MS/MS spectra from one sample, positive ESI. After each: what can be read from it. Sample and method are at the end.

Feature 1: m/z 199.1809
199.1808  29 (C11H23N2O+ precursor)
194.9425  4
100.0761  25 (C5H10NO+ (C6H13N lost))
83.0861  6 (C6H11+ (C5H12N2O lost))
74.0972  100 (C4H12N+ (C7H11NO lost))
72.0449  5 (C3H6NO+ (C8H17N lost))
-> Likely formula C11H22N2O ([M+H]+, ion C11H23N2O+). Class: Organic carbonic acids and derivatives. (p = 0.96). Retention 9.6 min.
Structure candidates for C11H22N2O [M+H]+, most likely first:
3-cyclohexyl-1,1-diethylurea, CCN(CC)C(=O)NC1CCCCC1 0.20
none of these 0.80

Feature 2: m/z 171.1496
171.1497  79 (C9H19N2O+ precursor)
148.9769  9
130.9659  3
106.0838  3
89.0716  100 (C3H9N2O+ (C6H10 lost))
83.0862  25 (C6H11+ (C3H8N2O lost))
72.0451  100 (C3H6NO+ (C6H13N lost))
55.0549  12 (C4H7+ (C5H12N2O lost))
-> Likely formula C9H18N2O ([M+H]+, ion C9H19N2O+). (p = 0.91). Retention 9.9 min.
Structure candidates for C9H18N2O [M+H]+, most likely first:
3-Cyclohexyl-1,1-dimethylurea, CN(C)C(=O)NC1CCCCC1 0.28
none of these 0.72

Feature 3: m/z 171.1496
171.1497  91 (C9H19N2O+ precursor)
148.9771  6
91.9177  3
89.0716  100 (C3H9N2O+ (C6H10 lost))
83.0863  29 (C6H11+ (C3H8N2O lost))
72.0452  95 (C3H6NO+ (C6H13N lost))
63.9149  3
59.8904  3
55.0550  10 (C4H7+ (C5H12N2O lost))
-> Likely formula C9H18N2O ([M+H]+, ion C9H19N2O+). (p = 0.90). Retention 9.8 min.
Structure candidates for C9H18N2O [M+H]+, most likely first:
3-Cyclohexyl-1,1-dimethylurea, CN(C)C(=O)NC1CCCCC1 0.28
none of these 0.72

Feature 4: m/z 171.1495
171.1495  88 (C9H19N2O+ precursor)
162.8206  3
148.9771  8
125.9616  5
100.1125  7 (C6H14N+ (C3H5NO lost))
89.0716  100 (C3H9N2O+ (C6H10 lost))
83.0863  27 (C6H11+ (C3H8N2O lost))
72.0451  94 (C3H6NO+ (C6H13N lost))
55.0550  13 (C4H7+ (C5H12N2O lost))
-> Likely formula C9H18N2O ([M+H]+, ion C9H19N2O+). (p = 0.90). Retention 9.4 min.
Structure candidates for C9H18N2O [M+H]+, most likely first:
3-Cyclohexyl-1,1-dimethylurea, CN(C)C(=O)NC1CCCCC1 0.28
none of these 0.72

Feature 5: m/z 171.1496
171.1495  78 (C9H19N2O+ precursor)
148.9768  13
113.9537  3
89.0716  100 (C3H9N2O+ (C6H10 lost))
83.0862  26 (C6H11+ (C3H8N2O lost))
72.0451  82 (C3H6NO+ (C6H13N lost))
55.0550  8 (C4H7+ (C5H12N2O lost))
-> Likely formula C9H18N2O ([M+H]+, ion C9H19N2O+). (p = 0.91). Retention 10.0 min.
Structure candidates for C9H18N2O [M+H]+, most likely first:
3-Cyclohexyl-1,1-dimethylurea, CN(C)C(=O)NC1CCCCC1 0.28
none of these 0.72

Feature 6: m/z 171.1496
171.1496  82 (C9H19N2O+ precursor)
148.9772  13
108.0459  3
100.1128  4
89.0716  100 (C3H9N2O+ (C6H10 lost))
83.0863  30 (C6H11+ (C3H8N2O lost))
72.0452  97 (C3H6NO+ (C6H13N lost))
55.0551  10 (C4H7+ (C5H12N2O lost))
-> Likely formula C9H18N2O ([M+H]+, ion C9H19N2O+). (p = 0.91). Retention 9.5 min.
Structure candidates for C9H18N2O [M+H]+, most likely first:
3-Cyclohexyl-1,1-dimethylurea, CN(C)C(=O)NC1CCCCC1 0.28
none of these 0.72

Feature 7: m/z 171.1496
171.1497  87 (C9H19N2O+ precursor)
148.9777  13
125.9620  4
100.1123  5 (C6H14N+ (C3H5NO lost))
89.0716  100 (C3H9N2O+ (C6H10 lost))
83.0861  24 (C6H11+ (C3H8N2O lost))
72.0452  98 (C3H6NO+ (C6H13N lost))
55.0551  12 (C4H7+ (C5H12N2O lost))
-> Likely formula C9H18N2O ([M+H]+, ion C9H19N2O+). (p = 0.90). Retention 9.3 min.
Structure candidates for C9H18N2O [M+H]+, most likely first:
3-Cyclohexyl-1,1-dimethylurea, CN(C)C(=O)NC1CCCCC1 0.28
none of these 0.72

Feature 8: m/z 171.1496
171.1495  82 (C9H19N2O+ precursor)
148.9771  10
125.9612  3
100.1130  3
89.9402  4
89.0715  100 (C3H9N2O+ (C6H10 lost))
83.0862  24 (C6H11+ (C3H8N2O lost))
73.8894  2
72.0451  84 (C3H6NO+ (C6H13N lost))
55.0551  11 (C4H7+ (C5H12N2O lost))
-> Likely formula C9H18N2O ([M+H]+, ion C9H19N2O+). (p = 0.90). Retention 9.6 min.
Structure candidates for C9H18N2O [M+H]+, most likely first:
3-Cyclohexyl-1,1-dimethylurea, CN(C)C(=O)NC1CCCCC1 0.28
none of these 0.72

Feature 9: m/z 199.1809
199.1808  23 (C11H23N2O+ precursor)
100.9694  4
100.0763  32 (C5H10NO+ (C6H13N lost))
83.0861  10 (C6H11+ (C5H12N2O lost))
74.0973  100 (C4H12N+ (C7H11NO lost))
72.0450  6 (C3H6NO+ (C8H17N lost))
-> Likely formula C11H22N2O ([M+H]+, ion C11H23N2O+). Class: Organic carbonic acids and derivatives. (p = 0.96). Retention 9.8 min.
Structure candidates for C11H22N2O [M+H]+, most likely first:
3-cyclohexyl-1,1-diethylurea, CCN(CC)C(=O)NC1CCCCC1 0.20
none of these 0.80

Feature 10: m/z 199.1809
199.1808  27 (C11H23N2O+ precursor)
174.0120  3
149.0641  3
100.0764  33 (C5H10NO+ (C6H13N lost))
83.0859  10 (C6H11+ (C5H12N2O lost))
74.0972  100 (C4H12N+ (C7H11NO lost))
72.0450  9 (C3H6NO+ (C8H17N lost))
-> Likely formula C11H22N2O ([M+H]+, ion C11H23N2O+). Class: Organic carbonic acids and derivatives. (p = 0.96). Retention 9.9 min.
Structure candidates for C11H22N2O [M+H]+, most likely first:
3-cyclohexyl-1,1-diethylurea, CCN(CC)C(=O)NC1CCCCC1 0.20
none of these 0.80

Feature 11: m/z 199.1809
199.1806  23 (C11H23N2O+ precursor)
100.0762  29 (C5H10NO+ (C6H13N lost))
83.0862  6 (C6H11+ (C5H12N2O lost))
74.0972  100 (C4H12N+ (C7H11NO lost))
72.0451  10 (C3H6NO+ (C8H17N lost))
-> Likely formula C11H22N2O ([M+H]+, ion C11H23N2O+). Class: Organic carbonic acids and derivatives. (p = 0.96). Retention 9.5 min.
Structure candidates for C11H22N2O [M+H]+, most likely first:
3-cyclohexyl-1,1-diethylurea, CCN(CC)C(=O)NC1CCCCC1 0.20
none of these 0.80

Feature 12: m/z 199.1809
199.1817  19 (C11H23N2O+ precursor)
100.0761  37 (C5H10NO+ (C6H13N lost))
83.0862  11 (C6H11+ (C5H12N2O lost))
74.0971  100 (C4H12N+ (C7H11NO lost))
72.0452  6 (C3H6NO+ (C8H17N lost))
58.9858  4
52.9102  4
-> Likely formula C11H22N2O ([M+H]+, ion C11H23N2O+). Class: Organic carbonic acids and derivatives. (p = 0.96). Retention 9.3 min.
Structure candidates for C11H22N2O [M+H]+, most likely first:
3-cyclohexyl-1,1-diethylurea, CCN(CC)C(=O)NC1CCCCC1 0.20
none of these 0.80

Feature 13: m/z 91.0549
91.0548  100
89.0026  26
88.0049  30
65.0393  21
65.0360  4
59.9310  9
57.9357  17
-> No confident match or formula. Retention 9.9 min.

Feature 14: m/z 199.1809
199.1809  23 (C11H23N2O+ precursor)
140.0125  3
100.0763  33 (C5H10NO+ (C6H13N lost))
83.0860  9 (C6H11+ (C5H12N2O lost))
83.0386  3
74.0972  100 (C4H12N+ (C7H11NO lost))
72.0452  7 (C3H6NO+ (C8H17N lost))
70.9077  3
69.0708  4 (C5H9+ (C6H14N2O lost))
-> Likely formula C11H22N2O ([M+H]+, ion C11H23N2O+). Class: Organic carbonic acids and derivatives. (p = 0.96). Retention 9.4 min.
Structure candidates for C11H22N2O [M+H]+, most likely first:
3-cyclohexyl-1,1-diethylurea, CCN(CC)C(=O)NC1CCCCC1 0.20
none of these 0.80

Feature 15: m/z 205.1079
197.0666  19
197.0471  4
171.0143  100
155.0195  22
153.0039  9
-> Not annotated. Retention 9.7 min.

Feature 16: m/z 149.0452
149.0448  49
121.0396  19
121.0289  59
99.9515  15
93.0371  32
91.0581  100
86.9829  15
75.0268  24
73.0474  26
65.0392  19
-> No confident match or formula. Retention 9.4 min.

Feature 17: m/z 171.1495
171.1500  82 (C9H19N2O+ precursor)
148.9771  10
112.0123  3
100.1129  3
89.0716  100 (C3H9N2O+ (C6H10 lost))
83.0863  26 (C6H11+ (C3H8N2O lost))
72.0452  94 (C3H6NO+ (C6H13N lost))
57.0705  5 (C4H9+ (C5H10N2O lost))
55.0550  13 (C4H7+ (C5H12N2O lost))
-> Likely formula C9H18N2O ([M+H]+, ion C9H19N2O+). (p = 0.90). Retention 9.7 min.
Structure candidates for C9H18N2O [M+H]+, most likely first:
3-Cyclohexyl-1,1-dimethylurea, CN(C)C(=O)NC1CCCCC1 0.28
none of these 0.72

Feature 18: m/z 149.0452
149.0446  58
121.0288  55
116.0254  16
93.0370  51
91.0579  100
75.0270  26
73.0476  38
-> Unassigned. Retention 9.5 min.

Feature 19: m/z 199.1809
199.1810  25 (C11H23N2O+ precursor)
194.9428  4
100.0761  30 (C5H10NO+ (C6H13N lost))
83.0860  7 (C6H11+ (C5H12N2O lost))
76.0772  3
74.0972  100 (C4H12N+ (C7H11NO lost))
72.0449  7 (C3H6NO+ (C8H17N lost))
69.0705  4 (C5H9+ (C6H14N2O lost))
55.0550  4 (C4H7+ (C7H16N2O lost))
-> Likely formula C11H22N2O ([M+H]+, ion C11H23N2O+). Class: Organic carbonic acids and derivatives. (p = 0.96). Retention 9.7 min.
Structure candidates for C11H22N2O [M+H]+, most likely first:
3-cyclohexyl-1,1-diethylurea, CCN(CC)C(=O)NC1CCCCC1 0.20
none of these 0.80

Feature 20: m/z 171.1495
171.1495  85 (C9H19N2O+ precursor)
154.8799  3
148.9774  13
89.0715  100 (C3H9N2O+ (C6H10 lost))
83.9581  3
83.0862  27 (C6H11+ (C3H8N2O lost))
72.0451  94 (C3H6NO+ (C6H13N lost))
55.0551  9 (C4H7+ (C5H12N2O lost))
-> Likely formula C9H18N2O ([M+H]+, ion C9H19N2O+). (p = 0.91). Retention 9.4 min.
Structure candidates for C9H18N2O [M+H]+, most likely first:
3-Cyclohexyl-1,1-dimethylurea, CN(C)C(=O)NC1CCCCC1 0.28
none of these 0.72

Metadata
Source: Synechococcus elongatus
Mass spectrometer: Q Exactive HF
Preparation in this study: Cell pellets from exponentially growing cultures extracted with 20% or 80% MeOH; CutA protein flow-injected with extract; Q Exactive HF.
Run details: extract: 80% methanol; genotype: wild type; treatment: CutA protein flow injection
Study: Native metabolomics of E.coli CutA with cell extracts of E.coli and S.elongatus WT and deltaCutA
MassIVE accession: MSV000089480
